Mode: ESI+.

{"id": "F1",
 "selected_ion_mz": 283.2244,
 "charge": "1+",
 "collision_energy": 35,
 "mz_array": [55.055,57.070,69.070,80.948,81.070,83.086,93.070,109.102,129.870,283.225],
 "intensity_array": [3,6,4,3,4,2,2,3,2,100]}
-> Likely formula C15H32O3 ([M+Na]+, ion C15H32NaO3+). Likely class: Organooxygen compounds. Another ion of the same compound would help confirm this. tR 8.8 min.
Peak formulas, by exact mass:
55.055 C4H7+
57.070 C4H9+
69.070 C5H9+
81.070 C6H9+
83.086 C6H11+
93.070 C7H9+ loss of C8H23NaO3
109.102 C8H13+ loss of C7H19NaO3
283.225 C15H32NaO3+ precursor

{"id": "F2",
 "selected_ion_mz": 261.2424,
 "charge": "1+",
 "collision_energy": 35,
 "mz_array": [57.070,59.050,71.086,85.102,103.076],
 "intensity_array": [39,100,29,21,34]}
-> Likely formula C15H32O3 ([M+H]+, ion C15H33O3+). tR 8.9 min.
Peak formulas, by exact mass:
57.070 C4H9+
59.050 C3H7O+
71.086 C5H11+ loss of C10H22O3
85.102 C6H13+ loss of C9H20O3
103.076 C5H11O2+ loss of C10H22O
Possible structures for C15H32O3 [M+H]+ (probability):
1-[2-(2-methoxyethoxy)ethoxy]decane, CCCCCCCCCCOCCOCCOC (0.45)
something else (0.55)

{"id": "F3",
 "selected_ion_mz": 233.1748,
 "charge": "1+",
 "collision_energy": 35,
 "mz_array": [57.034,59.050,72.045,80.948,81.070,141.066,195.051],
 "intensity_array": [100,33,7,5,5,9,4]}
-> The ion is C12H25O4+. tR 8.8 min.
Peak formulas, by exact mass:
57.034 C3H5O+ loss of C9H20O3
59.050 C3H7O+ loss of C9H18O3
81.070 C6H9+ loss of C6H16O4
Possible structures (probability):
C=CCOCC(C)OCC(C)OCC(C)O as [M+H]+ (0.05)
Tetrapropylene glycol, CC(O)COC(C)COC(C)COC(C)CO as [M+H-H2O]+ (0.05)
something else (0.90)

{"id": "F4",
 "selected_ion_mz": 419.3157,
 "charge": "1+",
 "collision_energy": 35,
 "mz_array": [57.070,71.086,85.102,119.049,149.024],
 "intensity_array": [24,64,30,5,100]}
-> Best formula C26H42O4 as [M+H]+; not identified further. tR 8.8 min.
Peak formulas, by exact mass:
57.070 C4H9+
71.086 C5H11+
85.102 C6H13+
119.049 C8H7O+
149.024 C8H5O3+

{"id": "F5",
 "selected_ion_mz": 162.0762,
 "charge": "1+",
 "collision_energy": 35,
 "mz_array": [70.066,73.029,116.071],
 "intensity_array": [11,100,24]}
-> The ion is C6H12NO4+. tR 8.7 min.
Peak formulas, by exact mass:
70.066 C4H8N+ loss of C2H4O4
73.029 C3H5O2+ loss of C3H7NO2
116.071 C5H10NO2+ loss of CH2O2

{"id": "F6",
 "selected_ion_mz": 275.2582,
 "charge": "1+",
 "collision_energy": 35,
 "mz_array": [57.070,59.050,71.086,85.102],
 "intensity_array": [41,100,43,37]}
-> Likely formula C16H34O3 ([M+H]+, ion C16H35O3+). tR 8.9 min.
Peak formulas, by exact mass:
57.070 C4H9+
59.050 C3H7O+
71.086 C5H11+
85.102 C6H13+ loss of C10H22O3
Possible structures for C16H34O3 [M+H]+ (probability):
1-(1-decoxypropan-2-yloxy)propan-2-ol, CCCCCCCCCCOCC(C)OCC(C)O (0.11)
CC(C)CCCC(C)CCOCC(C)OCC(C)O (in silico) (0.08)
something else (0.81)

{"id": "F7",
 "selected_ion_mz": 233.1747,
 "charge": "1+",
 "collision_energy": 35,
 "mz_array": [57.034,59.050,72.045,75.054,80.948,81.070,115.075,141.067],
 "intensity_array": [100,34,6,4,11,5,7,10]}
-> The ion is C12H25O4+. tR 8.9 min.
Peak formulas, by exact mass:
57.034 C3H5O+ loss of C9H20O3
59.050 C3H7O+ loss of C9H18O3
81.070 C6H9+ loss of C6H16O4
115.075 C6H11O2+ loss of C6H14O2
Possible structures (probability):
C=CCOCC(C)OCC(C)OCC(C)O as [M+H]+ (0.05)
Tetrapropylene glycol, CC(O)COC(C)COC(C)COC(C)CO as [M+H-H2O]+ (0.05)
something else (0.90)

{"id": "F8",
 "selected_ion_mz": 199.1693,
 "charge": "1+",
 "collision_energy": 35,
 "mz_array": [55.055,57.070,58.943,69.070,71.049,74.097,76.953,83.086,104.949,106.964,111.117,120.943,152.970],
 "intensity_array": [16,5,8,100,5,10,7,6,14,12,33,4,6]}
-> The ion is C12H23O2+. tR 8.7 min.
Peak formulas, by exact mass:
55.055 C4H7+ loss of C8H16O2
57.070 C4H9+ loss of C8H14O2
69.070 C5H9+ loss of C7H14O2
71.049 C4H7O+ loss of C8H16O
83.086 C6H11+ loss of C6H12O2
111.117 C8H15+ loss of C4H8O2

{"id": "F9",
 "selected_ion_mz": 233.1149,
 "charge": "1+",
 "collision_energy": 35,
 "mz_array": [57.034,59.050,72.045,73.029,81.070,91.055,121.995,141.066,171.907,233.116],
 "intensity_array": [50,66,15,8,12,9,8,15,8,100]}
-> The ion is C12H18NaO3+. Another ion of the same compound would help confirm this. tR 8.8 min.
Peak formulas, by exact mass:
57.034 C3H5O+ loss of C9H13NaO2
59.050 C3H7O+ loss of C9H11NaO2
73.029 C3H5O2+ loss of C9H13NaO
81.070 C6H9+ loss of C6H9NaO3
91.055 C7H7+ loss of C5H11NaO3
233.116 C12H18NaO3+ precursor

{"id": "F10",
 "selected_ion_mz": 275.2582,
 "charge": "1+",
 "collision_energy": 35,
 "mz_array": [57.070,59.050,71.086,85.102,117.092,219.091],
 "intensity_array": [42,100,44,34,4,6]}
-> Likely formula C16H34O3 ([M+H]+, ion C16H35O3+). tR 8.8 min.
Peak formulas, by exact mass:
57.070 C4H9+
59.050 C3H7O+
71.086 C5H11+
85.102 C6H13+ loss of C10H22O3
117.092 C6H13O2+ loss of C10H22O
Possible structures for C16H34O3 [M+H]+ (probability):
1-(1-decoxypropan-2-yloxy)propan-2-ol, CCCCCCCCCCOCC(C)OCC(C)O (0.11)
CC(C)CCCC(C)CCOCC(C)OCC(C)O (in silico) (0.08)
something else (0.81)

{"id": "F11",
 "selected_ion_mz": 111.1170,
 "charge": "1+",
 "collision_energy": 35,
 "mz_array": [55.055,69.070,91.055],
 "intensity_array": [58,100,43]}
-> The ion is C8H15+. tR 8.8 min.
Peak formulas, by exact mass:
55.055 C4H7+ loss of C4H8
69.070 C5H9+ loss of C3H6

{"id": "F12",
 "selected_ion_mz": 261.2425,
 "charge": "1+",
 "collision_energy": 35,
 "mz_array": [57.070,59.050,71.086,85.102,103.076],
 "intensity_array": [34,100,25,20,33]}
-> Likely formula C15H32O3 ([M+H]+, ion C15H33O3+). tR 8.8 min.
Peak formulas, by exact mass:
57.070 C4H9+
59.050 C3H7O+
71.086 C5H11+ loss of C10H22O3
85.102 C6H13+ loss of C9H20O3
103.076 C5H11O2+ loss of C10H22O
Possible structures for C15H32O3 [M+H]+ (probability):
1-[2-(2-methoxyethoxy)ethoxy]decane, CCCCCCCCCCOCCOCCOC (0.45)
something else (0.55)

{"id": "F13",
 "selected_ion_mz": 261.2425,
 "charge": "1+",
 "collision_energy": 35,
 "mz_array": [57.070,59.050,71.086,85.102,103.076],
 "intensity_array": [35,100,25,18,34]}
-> Likely formula C15H32O3 ([M+H]+, ion C15H33O3+). tR 8.7 min.
Peak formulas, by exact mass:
57.070 C4H9+
59.050 C3H7O+
71.086 C5H11+ loss of C10H22O3
85.102 C6H13+ loss of C9H20O3
103.076 C5H11O2+ loss of C10H22O
Possible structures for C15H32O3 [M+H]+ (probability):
1-[2-(2-methoxyethoxy)ethoxy]decane, CCCCCCCCCCOCCOCCOC (0.45)
something else (0.55)

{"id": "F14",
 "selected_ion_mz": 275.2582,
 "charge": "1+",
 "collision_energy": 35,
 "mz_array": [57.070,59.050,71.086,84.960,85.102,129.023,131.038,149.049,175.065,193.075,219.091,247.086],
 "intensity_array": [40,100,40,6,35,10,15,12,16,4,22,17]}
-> Likely formula C16H34O3 ([M+H]+, ion C16H35O3+). tR 8.7 min.
Peak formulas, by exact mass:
57.070 C4H9+
59.050 C3H7O+
71.086 C5H11+
85.102 C6H13+ loss of C10H22O3
Possible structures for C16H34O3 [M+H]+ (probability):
1-(1-decoxypropan-2-yloxy)propan-2-ol, CCCCCCCCCCOCC(C)OCC(C)O (0.15)
something else (0.85)

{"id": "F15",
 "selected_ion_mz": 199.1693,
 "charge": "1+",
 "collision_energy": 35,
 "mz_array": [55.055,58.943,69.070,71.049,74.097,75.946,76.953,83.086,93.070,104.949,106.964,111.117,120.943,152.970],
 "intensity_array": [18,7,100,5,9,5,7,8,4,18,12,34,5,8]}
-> The ion is C12H23O2+. tR 8.9 min.
Peak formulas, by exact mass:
55.055 C4H7+ loss of C8H16O2
69.070 C5H9+ loss of C7H14O2
71.049 C4H7O+ loss of C8H16O
83.086 C6H11+ loss of C6H12O2
93.070 C7H9+ loss of C5H14O2
111.117 C8H15+ loss of C4H8O2

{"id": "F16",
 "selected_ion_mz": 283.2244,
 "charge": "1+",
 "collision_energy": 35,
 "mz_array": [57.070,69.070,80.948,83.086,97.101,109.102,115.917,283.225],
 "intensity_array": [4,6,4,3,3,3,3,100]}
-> Likely formula C15H32O3 ([M+Na]+, ion C15H32NaO3+). Another ion of the same compound would help confirm this. tR 8.7 min.
Peak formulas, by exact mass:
57.070 C4H9+
69.070 C5H9+
83.086 C6H11+
97.101 C7H13+ loss of C8H19NaO3
109.102 C8H13+ loss of C7H19NaO3
283.225 C15H32NaO3+ precursor

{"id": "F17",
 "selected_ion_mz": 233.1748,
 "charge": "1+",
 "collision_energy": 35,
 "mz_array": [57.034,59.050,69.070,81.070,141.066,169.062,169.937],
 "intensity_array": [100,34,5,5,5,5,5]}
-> The ion is C12H25O4+. tR 8.7 min.
Peak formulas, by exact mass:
57.034 C3H5O+ loss of C9H20O3
59.050 C3H7O+ loss of C9H18O3
69.070 C5H9+ loss of C7H16O4
81.070 C6H9+ loss of C6H16O4
Possible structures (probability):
C=CCOCC(C)OCC(C)OCC(C)O as [M+H]+ (0.05)
Tetrapropylene glycol, CC(O)COC(C)COC(C)COC(C)CO as [M+H-H2O]+ (0.05)
something else (0.90)

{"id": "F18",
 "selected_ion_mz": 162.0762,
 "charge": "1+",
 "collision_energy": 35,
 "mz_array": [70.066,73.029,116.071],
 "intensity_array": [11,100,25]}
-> The ion is C6H12NO4+. tR 8.8 min.
Peak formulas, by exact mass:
70.066 C4H8N+ loss of C2H4O4
73.029 C3H5O2+ loss of C3H7NO2
116.071 C5H10NO2+ loss of CH2O2

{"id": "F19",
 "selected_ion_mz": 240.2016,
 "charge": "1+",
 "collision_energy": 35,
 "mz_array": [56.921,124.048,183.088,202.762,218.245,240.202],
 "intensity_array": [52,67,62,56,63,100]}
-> No confident match or formula. tR 8.8 min.

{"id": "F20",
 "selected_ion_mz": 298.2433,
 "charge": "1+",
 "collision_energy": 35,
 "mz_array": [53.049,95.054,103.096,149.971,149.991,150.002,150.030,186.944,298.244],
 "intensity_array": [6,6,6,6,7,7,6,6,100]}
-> Not annotated. tR 8.9 min.

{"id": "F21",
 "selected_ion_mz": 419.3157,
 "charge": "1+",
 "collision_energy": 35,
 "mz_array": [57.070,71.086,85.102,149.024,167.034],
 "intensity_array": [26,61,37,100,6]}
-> C26H43O4+ fits the precursor and fragments; [M+H]+ of C26H42O4. Structure not assigned. tR 8.7 min.
Peak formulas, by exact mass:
57.070 C4H9+
71.086 C5H11+
85.102 C6H13+
149.024 C8H5O3+
167.034 C8H7O4+

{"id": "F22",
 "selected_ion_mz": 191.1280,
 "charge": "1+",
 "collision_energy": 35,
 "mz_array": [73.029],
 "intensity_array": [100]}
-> Likely formula C9H18O4 ([M+H]+, ion C9H19O4+). tR 8.8 min.
Peak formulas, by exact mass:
73.029 C3H5O2+ loss of C6H14O2
Possible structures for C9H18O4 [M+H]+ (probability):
2-(2-butoxyethoxy)ethyl formate, CCCCOCCOCCOC=O (0.26)
something else (0.74)

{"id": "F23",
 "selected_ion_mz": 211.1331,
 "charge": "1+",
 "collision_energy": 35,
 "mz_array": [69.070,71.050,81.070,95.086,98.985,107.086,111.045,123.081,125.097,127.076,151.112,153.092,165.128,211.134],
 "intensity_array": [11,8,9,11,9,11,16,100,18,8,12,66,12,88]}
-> The ion is C12H19O3+. tR 8.8 min.
Peak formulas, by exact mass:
69.070 C5H9+ loss of C7H10O3
71.050 C4H7O+ loss of C8H12O2
81.070 C6H9+ loss of C6H10O3
95.086 C7H11+ loss of C5H8O3
107.086 C8H11+ loss of C4H8O3
111.045 C6H7O2+ loss of C6H12O
123.081 C8H11O+ loss of C4H8O2
125.097 C8H13O+ loss of C4H6O2
127.076 C7H11O2+ loss of C5H8O
151.112 C10H15O+ loss of C2H4O2
153.092 C9H13O2+ loss of C3H6O
165.128 C11H17O+ loss of CH2O2
211.134 C12H19O3+ precursor

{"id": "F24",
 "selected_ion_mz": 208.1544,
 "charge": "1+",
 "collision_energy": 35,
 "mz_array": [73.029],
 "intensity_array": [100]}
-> The ion is C9H22NO4+. Likely class: Carboxylic acids and derivatives. tR 8.8 min.
Peak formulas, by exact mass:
73.029 C3H5O2+ loss of C6H17NO2

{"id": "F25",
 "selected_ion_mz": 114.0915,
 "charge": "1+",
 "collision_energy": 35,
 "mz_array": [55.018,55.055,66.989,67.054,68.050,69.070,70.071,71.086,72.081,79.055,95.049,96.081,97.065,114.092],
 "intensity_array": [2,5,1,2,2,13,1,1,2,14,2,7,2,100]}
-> The ion is C6H12NO+. tR 8.7 min.
Peak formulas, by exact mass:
55.018 C3H3O+ loss of C3H9N
55.055 C4H7+ loss of C2H5NO
67.054 C5H7+ loss of CH5NO
68.050 C4H6N+ loss of C2H6O
69.070 C5H9+ loss of CH3NO
71.086 C5H11+ loss of HNCO
72.081 C4H10N+ loss of C2H2O
79.055 C6H7+ loss of H2O + NH3
96.081 C6H10N+ loss of H2O
97.065 C6H9O+ loss of NH3
114.092 C6H12NO+ precursor

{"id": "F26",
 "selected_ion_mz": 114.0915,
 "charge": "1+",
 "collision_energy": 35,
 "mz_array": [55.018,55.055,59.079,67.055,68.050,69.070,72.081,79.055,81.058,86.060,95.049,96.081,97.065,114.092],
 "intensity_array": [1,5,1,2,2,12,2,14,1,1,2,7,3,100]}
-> The ion is C6H12NO+. tR 8.8 min.
Peak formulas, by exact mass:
55.018 C3H3O+ loss of C3H9N
55.055 C4H7+ loss of C2H5NO
67.055 C5H7+ loss of CH5NO
68.050 C4H6N+ loss of C2H6O
69.070 C5H9+ loss of CH3NO
72.081 C4H10N+ loss of C2H2O
79.055 C6H7+ loss of H2O + NH3
86.060 C4H8NO+ loss of C2H4
96.081 C6H10N+ loss of H2O
97.065 C6H9O+ loss of NH3
114.092 C6H12NO+ precursor

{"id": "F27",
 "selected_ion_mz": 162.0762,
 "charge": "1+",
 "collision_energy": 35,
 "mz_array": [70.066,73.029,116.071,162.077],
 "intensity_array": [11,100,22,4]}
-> The ion is C6H12NO4+. tR 8.9 min.
Peak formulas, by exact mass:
70.066 C4H8N+ loss of C2H4O4
73.029 C3H5O2+ loss of C3H7NO2
116.071 C5H10NO2+ loss of CH2O2
162.077 C6H12NO4+ precursor

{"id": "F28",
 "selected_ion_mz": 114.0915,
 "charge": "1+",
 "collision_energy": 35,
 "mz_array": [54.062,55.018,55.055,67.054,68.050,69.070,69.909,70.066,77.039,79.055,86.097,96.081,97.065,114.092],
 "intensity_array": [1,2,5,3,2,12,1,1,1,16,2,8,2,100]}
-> The ion is C6H12NO+. tR 8.9 min.
Peak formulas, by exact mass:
55.018 C3H3O+ loss of C3H9N
55.055 C4H7+ loss of C2H5NO
67.054 C5H7+ loss of CH5NO
68.050 C4H6N+ loss of C2H6O
69.070 C5H9+ loss of CH3NO
70.066 C4H8N+ loss of C2H4O
79.055 C6H7+ loss of H2O + NH3
86.097 C5H12N+ loss of CO
96.081 C6H10N+ loss of H2O
97.065 C6H9O+ loss of NH3
114.092 C6H12NO+ precursor

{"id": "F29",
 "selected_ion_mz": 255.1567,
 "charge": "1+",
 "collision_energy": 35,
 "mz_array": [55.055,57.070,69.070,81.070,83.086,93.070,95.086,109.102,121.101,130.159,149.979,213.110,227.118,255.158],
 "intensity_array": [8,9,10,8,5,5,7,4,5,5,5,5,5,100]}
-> The ion is C12H24NaO4+. Another ion of the same compound would help confirm this. tR 8.8 min.
Peak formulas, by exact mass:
55.055 C4H7+
57.070 C4H9+ loss of C8H15NaO4
69.070 C5H9+ loss of C7H15NaO4
81.070 C6H9+ loss of C6H15NaO4
83.086 C6H11+ loss of C6H13NaO4
93.070 C7H9+ loss of C5H15NaO4
95.086 C7H11+ loss of C5H13NaO4
109.102 C8H13+ loss of C4H11NaO4
121.101 C9H13+ loss of C3H11NaO4
213.110 C9H18NaO4+ loss of C3H6
255.158 C12H24NaO4+ precursor

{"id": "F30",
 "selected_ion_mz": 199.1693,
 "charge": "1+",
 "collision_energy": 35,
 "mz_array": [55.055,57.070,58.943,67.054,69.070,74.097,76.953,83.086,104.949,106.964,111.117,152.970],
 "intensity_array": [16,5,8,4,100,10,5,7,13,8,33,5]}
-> The ion is C12H23O2+. tR 8.8 min.
Peak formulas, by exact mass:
55.055 C4H7+ loss of C8H16O2
57.070 C4H9+ loss of C8H14O2
67.054 C5H7+ loss of C7H16O2
69.070 C5H9+ loss of C7H14O2
83.086 C6H11+ loss of C6H12O2
111.117 C8H15+ loss of C4H8O2

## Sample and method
Organism: Vibrio cholerae
Mass spectrometer: Thermo Fusion Orbitrap
Sample: strain: N16961 background; material: bacterial cells; method: rp pos; sample source: Bacterial origin; factor: mutanat
Project: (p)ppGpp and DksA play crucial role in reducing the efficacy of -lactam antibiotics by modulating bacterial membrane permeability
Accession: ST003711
